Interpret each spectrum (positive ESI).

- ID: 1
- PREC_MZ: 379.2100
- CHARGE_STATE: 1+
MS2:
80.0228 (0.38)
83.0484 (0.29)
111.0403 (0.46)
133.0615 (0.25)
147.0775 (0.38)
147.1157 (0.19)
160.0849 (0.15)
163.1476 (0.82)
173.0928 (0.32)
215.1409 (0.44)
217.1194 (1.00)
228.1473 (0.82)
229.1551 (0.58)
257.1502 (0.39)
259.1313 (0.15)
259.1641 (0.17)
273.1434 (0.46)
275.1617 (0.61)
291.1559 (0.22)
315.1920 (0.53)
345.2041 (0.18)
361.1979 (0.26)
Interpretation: C19H32NaO6+; most likely C19H32O6 as [M+Na]+. No structure assigned. Elutes at 5.0 min.
Assigned peaks: 361.1979 C19H30NaO5+; 315.1920 C18H28NaO3+; 291.1559 C15H24NaO4+; 275.1617 C15H24NaO3+; 259.1313 C16H19O3+; 257.1502 C15H22NaO2+; 229.1551 C14H22NaO+; 228.1473 C14H21NaO+•; 217.1194 C12H18NaO2+; 215.1409 C13H20NaO+; 173.0928 C10H14NaO+; 163.1476 C12H19+; 147.1157 C11H15+; 147.0775 C8H12NaO+; 133.0615 C7H10NaO+; 83.0484 C5H7O+

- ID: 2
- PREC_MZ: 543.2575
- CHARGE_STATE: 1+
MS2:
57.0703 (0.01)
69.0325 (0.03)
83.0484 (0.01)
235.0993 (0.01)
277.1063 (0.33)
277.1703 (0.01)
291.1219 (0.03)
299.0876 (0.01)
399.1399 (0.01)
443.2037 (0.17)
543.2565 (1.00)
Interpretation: C28H40NaO9+; most likely C28H40O9 as [M+Na]+. No structure assigned. Elutes at 5.0 min.
Assigned peaks: 543.2565 C28H40NaO9+ (precursor); 291.1219 C16H19O5+; 277.1063 C15H17O5+; 83.0484 C5H7O+; 69.0325 C4H5O+

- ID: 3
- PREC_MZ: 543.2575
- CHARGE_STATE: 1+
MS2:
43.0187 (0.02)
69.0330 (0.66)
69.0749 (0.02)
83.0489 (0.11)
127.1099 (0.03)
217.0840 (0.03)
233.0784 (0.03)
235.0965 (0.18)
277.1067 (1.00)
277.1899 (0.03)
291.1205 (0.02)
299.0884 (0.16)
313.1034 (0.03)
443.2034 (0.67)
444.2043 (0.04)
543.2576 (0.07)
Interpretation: C28H40NaO9+; most likely C28H40O9 as [M+Na]+. No structure assigned. Elutes at 5.0 min.
Assigned peaks: 543.2576 C28H40NaO9+ (precursor); 299.0884 C15H16NaO5+; 277.1067 C15H17O5+; 235.0965 C13H15O4+; 83.0489 C5H7O+; 69.0330 C4H5O+

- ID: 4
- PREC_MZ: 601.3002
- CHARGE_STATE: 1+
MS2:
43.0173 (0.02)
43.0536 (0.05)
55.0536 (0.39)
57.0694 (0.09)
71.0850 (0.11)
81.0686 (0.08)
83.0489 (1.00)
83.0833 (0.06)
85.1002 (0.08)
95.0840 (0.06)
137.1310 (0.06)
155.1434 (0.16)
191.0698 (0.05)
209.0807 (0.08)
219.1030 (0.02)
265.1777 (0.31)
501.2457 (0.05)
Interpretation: C31H46NaO10+; most likely C31H46O10 as [M+Na]+. No structure assigned. Elutes at 5.1 min.
Possible structures for C31H46O10 [M+Na]+ (probability): CC=C(C)C(=O)OC(c1cc(OC)c2c(c1)OCO2)C(C)OC(=O)C(C)(O)C(C)OC(=O)CCCCCCCCC (in silico) 22%; other 78%
Assigned peaks: 265.1777 C14H26NaO3+; 209.0807 C11H13O4+; 191.0698 C11H11O3+; 155.1434 C10H19O+; 85.1002 C6H13+; 83.0489 C5H7O+; 71.0850 C5H11+; 57.0694 C4H9+; 55.0536 C4H7+; 43.0536 C3H7+

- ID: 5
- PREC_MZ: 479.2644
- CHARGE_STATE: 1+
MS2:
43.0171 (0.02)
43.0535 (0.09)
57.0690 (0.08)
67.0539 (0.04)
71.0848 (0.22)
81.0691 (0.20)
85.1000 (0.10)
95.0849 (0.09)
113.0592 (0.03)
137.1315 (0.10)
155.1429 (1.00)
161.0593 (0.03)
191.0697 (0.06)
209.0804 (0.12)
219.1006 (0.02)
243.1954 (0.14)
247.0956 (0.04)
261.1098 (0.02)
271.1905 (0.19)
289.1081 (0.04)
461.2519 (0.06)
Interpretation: Best ion formula, uncertain: C26H39O8+. Elutes at 5.1 min.
Assigned peaks: 461.2519 C26H37O7+; 271.1905 C15H27O4+; 247.0956 C14H15O4+; 243.1954 C14H27O3+; 209.0804 C11H13O4+; 191.0697 C11H11O3+; 155.1429 C10H19O+; 137.1315 C10H17+; 95.0849 C7H11+; 85.1000 C6H13+; 81.0691 C6H9+; 71.0848 C5H11+; 67.0539 C5H7+; 57.0690 C4H9+; 43.0535 C3H7+

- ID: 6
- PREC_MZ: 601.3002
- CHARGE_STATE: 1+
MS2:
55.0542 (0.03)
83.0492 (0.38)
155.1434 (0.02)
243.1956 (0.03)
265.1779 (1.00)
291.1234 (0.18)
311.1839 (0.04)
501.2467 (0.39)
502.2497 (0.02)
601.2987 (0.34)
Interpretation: C31H46NaO10+; most likely C31H46O10 as [M+Na]+. No structure assigned. Elutes at 5.2 min.
Possible structures for C31H46O10 [M+Na]+ (probability): CC=C(C)C(=O)OC(c1cc(OC)c2c(c1)OCO2)C(C)OC(=O)C(C)(O)C(C)OC(=O)CCCCCCCCC (in silico) 22%; other 78%
Assigned peaks: 601.2987 C31H46NaO10+ (precursor); 83.0492 C5H7O+

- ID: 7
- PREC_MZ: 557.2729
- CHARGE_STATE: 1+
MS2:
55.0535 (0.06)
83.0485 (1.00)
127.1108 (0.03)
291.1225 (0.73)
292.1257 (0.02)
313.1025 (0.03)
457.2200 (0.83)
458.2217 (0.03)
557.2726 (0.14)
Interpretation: C29H42NaO9+; most likely C29H42O9 as [M+Na]+. No structure assigned. Elutes at 5.2 min.
Assigned peaks: 557.2726 C29H42NaO9+ (precursor); 291.1225 C16H19O5+; 83.0485 C5H7O+; 55.0535 C4H7+

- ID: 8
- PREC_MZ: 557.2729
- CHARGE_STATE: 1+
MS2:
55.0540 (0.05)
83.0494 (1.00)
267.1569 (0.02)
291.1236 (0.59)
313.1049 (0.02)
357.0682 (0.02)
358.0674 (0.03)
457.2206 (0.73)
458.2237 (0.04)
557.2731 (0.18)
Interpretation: C29H42NaO9+; most likely C29H42O9 as [M+Na]+. No structure assigned. Elutes at 5.2 min.
Assigned peaks: 557.2731 C29H42NaO9+ (precursor); 83.0494 C5H7O+; 55.0540 C4H7+

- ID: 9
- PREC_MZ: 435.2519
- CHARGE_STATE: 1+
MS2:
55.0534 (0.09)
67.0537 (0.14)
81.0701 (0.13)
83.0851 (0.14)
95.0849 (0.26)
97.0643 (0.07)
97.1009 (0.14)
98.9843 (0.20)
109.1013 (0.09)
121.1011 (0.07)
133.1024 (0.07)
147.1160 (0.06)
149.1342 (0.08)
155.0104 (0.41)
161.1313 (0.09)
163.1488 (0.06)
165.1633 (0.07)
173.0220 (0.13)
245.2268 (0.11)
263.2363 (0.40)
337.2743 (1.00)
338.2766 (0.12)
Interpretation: C21H40O7P+; most likely C21H39O7P as [M+H]+. No structure assigned. Class: Glycerophospholipids. Elutes at 5.4 min.
Assigned peaks: 337.2743 C21H37O3+; 263.2363 C18H31O+; 245.2268 C18H29+; 165.1633 C12H21+; 161.1313 C12H17+; 155.0104 C3H8O5P+; 147.1160 C11H15+; 121.1011 C9H13+; 109.1013 C8H13+; 98.9843 H4O4P+; 97.1009 C7H13+; 97.0643 C6H9O+; 95.0849 C7H11+; 83.0851 C6H11+; 81.0701 C6H9+; 67.0537 C5H7+; 55.0534 C4H7+

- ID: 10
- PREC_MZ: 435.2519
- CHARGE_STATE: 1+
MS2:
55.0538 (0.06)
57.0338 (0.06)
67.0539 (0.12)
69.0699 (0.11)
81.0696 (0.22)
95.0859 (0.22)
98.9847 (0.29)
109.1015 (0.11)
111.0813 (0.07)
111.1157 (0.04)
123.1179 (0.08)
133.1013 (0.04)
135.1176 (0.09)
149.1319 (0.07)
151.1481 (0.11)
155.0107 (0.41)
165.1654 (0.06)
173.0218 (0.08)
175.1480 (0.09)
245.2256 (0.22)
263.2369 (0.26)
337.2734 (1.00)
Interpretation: C21H40O7P+; most likely C21H39O7P as [M+H]+. No structure assigned. Class: Glycerophospholipids. Elutes at 5.5 min.
Assigned peaks: 337.2734 C21H37O3+; 263.2369 C18H31O+; 245.2256 C18H29+; 175.1480 C13H19+; 155.0107 C3H8O5P+; 151.1481 C11H19+; 149.1319 C11H17+; 133.1013 C10H13+; 111.1157 C8H15+; 109.1015 C8H13+; 98.9847 H4O4P+; 95.0859 C7H11+; 81.0696 C6H9+; 69.0699 C5H9+; 67.0539 C5H7+; 57.0338 C3H5O+; 55.0538 C4H7+

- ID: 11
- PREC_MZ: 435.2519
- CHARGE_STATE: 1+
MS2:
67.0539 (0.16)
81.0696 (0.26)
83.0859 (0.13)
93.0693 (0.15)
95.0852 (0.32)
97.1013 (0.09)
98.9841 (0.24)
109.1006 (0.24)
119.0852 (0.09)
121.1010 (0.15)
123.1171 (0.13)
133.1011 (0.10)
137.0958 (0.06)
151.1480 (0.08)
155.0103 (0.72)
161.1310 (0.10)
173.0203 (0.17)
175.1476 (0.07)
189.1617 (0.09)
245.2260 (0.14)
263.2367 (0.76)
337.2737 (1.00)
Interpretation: C21H40O7P+; most likely C21H39O7P as [M+H]+. No structure assigned. Elutes at 5.5 min.
Assigned peaks: 337.2737 C21H37O3+; 263.2367 C18H31O+; 245.2260 C18H29+; 175.1476 C13H19+; 173.0203 C3H10O6P+; 155.0103 C3H8O5P+; 151.1480 C11H19+; 137.0958 C9H13O+; 133.1011 C10H13+; 123.1171 C9H15+; 121.1010 C9H13+; 119.0852 C9H11+; 109.1006 C8H13+; 98.9841 H4O4P+; 97.1013 C7H13+; 95.0852 C7H11+; 93.0693 C7H9+; 83.0859 C6H11+; 81.0696 C6H9+; 67.0539 C5H7+

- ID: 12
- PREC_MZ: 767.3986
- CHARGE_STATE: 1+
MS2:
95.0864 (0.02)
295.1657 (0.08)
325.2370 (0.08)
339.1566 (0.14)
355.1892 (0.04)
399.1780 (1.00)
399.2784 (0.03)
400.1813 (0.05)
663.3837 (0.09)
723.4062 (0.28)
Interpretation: No confident match or formula. Elutes at 5.6 min.

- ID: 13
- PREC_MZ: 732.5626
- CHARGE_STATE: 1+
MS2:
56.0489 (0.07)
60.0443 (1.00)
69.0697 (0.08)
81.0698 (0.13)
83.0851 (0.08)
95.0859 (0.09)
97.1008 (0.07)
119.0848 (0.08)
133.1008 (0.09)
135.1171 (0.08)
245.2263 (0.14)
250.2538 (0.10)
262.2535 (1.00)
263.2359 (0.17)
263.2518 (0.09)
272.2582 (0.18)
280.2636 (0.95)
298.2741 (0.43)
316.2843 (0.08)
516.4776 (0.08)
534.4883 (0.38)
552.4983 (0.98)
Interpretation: C40H78NO10+; most likely C40H77NO10 as [M+H]+. No structure assigned. Class: Sphingolipids. Elutes at 5.8 min.
Assigned peaks: 552.4983 C34H66NO4+; 534.4883 C34H64NO3+; 316.2843 C18H38NO3+; 298.2741 C18H36NO2+; 280.2636 C18H34NO+; 272.2582 C16H34NO2+; 263.2359 C18H31O+; 245.2263 C18H29+; 135.1171 C10H15+; 133.1008 C10H13+; 119.0848 C9H11+; 97.1008 C7H13+; 95.0859 C7H11+; 83.0851 C6H11+; 81.0698 C6H9+; 69.0697 C5H9+; 60.0443 C2H6NO+; 56.0489 C3H6N+

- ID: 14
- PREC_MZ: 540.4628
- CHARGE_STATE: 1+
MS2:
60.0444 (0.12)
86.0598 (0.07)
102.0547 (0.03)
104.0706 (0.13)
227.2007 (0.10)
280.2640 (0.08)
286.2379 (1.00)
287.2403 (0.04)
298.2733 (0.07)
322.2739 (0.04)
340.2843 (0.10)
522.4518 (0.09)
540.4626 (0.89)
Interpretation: Best ion formula, uncertain: C32H62NO5+. Elutes at 5.8 min.
Assigned peaks: 540.4626 C32H62NO5+ (precursor); 522.4518 C32H60NO4+; 340.2843 C20H38NO3+; 322.2739 C20H36NO2+; 298.2733 C18H36NO2+; 286.2379 C16H32NO3+; 280.2640 C18H34NO+; 227.2007 C14H27O2+; 104.0706 C4H10NO2+; 86.0598 C4H8NO+; 60.0444 C2H6NO+

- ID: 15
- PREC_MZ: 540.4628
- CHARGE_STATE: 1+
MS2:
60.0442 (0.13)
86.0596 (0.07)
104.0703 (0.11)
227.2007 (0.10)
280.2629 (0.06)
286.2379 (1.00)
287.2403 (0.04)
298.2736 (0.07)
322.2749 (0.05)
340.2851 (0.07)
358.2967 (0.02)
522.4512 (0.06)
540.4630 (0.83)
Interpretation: Best ion formula, uncertain: C32H62NO5+. Elutes at 5.9 min.
Assigned peaks: 540.4630 C32H62NO5+ (precursor); 522.4512 C32H60NO4+; 340.2851 C20H38NO3+; 298.2736 C18H36NO2+; 286.2379 C16H32NO3+; 280.2629 C18H34NO+; 227.2007 C14H27O2+; 104.0703 C4H10NO2+; 86.0596 C4H8NO+; 60.0442 C2H6NO+

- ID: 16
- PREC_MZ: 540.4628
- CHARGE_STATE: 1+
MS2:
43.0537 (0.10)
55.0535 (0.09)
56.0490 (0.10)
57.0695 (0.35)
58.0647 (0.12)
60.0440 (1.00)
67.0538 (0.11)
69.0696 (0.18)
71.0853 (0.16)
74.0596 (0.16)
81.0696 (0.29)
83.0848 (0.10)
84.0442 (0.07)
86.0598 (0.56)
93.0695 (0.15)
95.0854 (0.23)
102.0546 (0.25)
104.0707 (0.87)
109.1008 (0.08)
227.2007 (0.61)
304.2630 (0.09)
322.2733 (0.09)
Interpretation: Best ion formula, uncertain: C32H62NO5+. Elutes at 5.9 min.
Assigned peaks: 322.2733 C20H36NO2+; 227.2007 C14H27O2+; 109.1008 C8H13+; 104.0707 C4H10NO2+; 102.0546 C4H8NO2+; 95.0854 C7H11+; 93.0695 C7H9+; 86.0598 C4H8NO+; 84.0442 C4H6NO+; 83.0848 C6H11+; 81.0696 C6H9+; 74.0596 C3H8NO+; 71.0853 C5H11+; 69.0696 C5H9+; 67.0538 C5H7+; 60.0440 C2H6NO+; 58.0647 C3H8N+; 57.0695 C4H9+; 56.0490 C3H6N+; 55.0535 C4H7+; 43.0537 C3H7+

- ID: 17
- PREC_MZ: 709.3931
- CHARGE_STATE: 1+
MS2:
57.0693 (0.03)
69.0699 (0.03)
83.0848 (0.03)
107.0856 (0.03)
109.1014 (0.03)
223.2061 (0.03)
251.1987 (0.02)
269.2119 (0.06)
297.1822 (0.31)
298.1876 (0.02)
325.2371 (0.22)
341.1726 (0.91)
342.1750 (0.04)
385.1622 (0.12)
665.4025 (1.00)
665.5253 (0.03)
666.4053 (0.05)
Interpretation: Unknown. Elutes at 5.9 min.

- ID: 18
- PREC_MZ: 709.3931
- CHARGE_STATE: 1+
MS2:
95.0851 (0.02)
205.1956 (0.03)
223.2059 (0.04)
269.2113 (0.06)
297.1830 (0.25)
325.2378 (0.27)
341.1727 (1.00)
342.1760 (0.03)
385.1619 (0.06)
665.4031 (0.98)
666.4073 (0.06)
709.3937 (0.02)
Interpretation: Unassigned. Elutes at 5.9 min.

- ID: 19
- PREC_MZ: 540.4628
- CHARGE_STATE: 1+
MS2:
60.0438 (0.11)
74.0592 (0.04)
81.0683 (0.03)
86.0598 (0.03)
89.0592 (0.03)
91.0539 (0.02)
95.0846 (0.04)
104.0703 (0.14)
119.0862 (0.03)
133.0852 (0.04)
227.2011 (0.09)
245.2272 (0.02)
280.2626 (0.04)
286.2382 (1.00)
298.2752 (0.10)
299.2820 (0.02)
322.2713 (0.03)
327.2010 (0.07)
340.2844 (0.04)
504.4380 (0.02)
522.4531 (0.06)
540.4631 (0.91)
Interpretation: Best ion formula, uncertain: C32H62NO5+. Elutes at 5.9 min.
Assigned peaks: 540.4631 C32H62NO5+ (precursor); 286.2382 C16H32NO3+; 280.2626 C18H34NO+; 104.0703 C4H10NO2+; 95.0846 C7H11+; 60.0438 C2H6NO+

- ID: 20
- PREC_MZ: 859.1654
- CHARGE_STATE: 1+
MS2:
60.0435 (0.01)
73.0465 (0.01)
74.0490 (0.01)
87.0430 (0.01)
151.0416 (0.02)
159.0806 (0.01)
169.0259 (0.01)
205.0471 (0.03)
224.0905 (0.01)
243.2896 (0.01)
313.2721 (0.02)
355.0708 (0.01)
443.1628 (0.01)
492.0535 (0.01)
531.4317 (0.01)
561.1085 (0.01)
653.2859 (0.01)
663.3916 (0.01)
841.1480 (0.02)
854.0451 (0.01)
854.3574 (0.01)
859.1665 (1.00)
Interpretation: Unassigned. Elutes at 5.9 min.

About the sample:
Sample origin: Thapsia garganica
Preparation in this study: Tissues snap frozen, stored at -20C, extracted and analysed by LC-MS on an Agilent 6545 Q-TOF.
Project: Thapsia Chemical Defense
Tags: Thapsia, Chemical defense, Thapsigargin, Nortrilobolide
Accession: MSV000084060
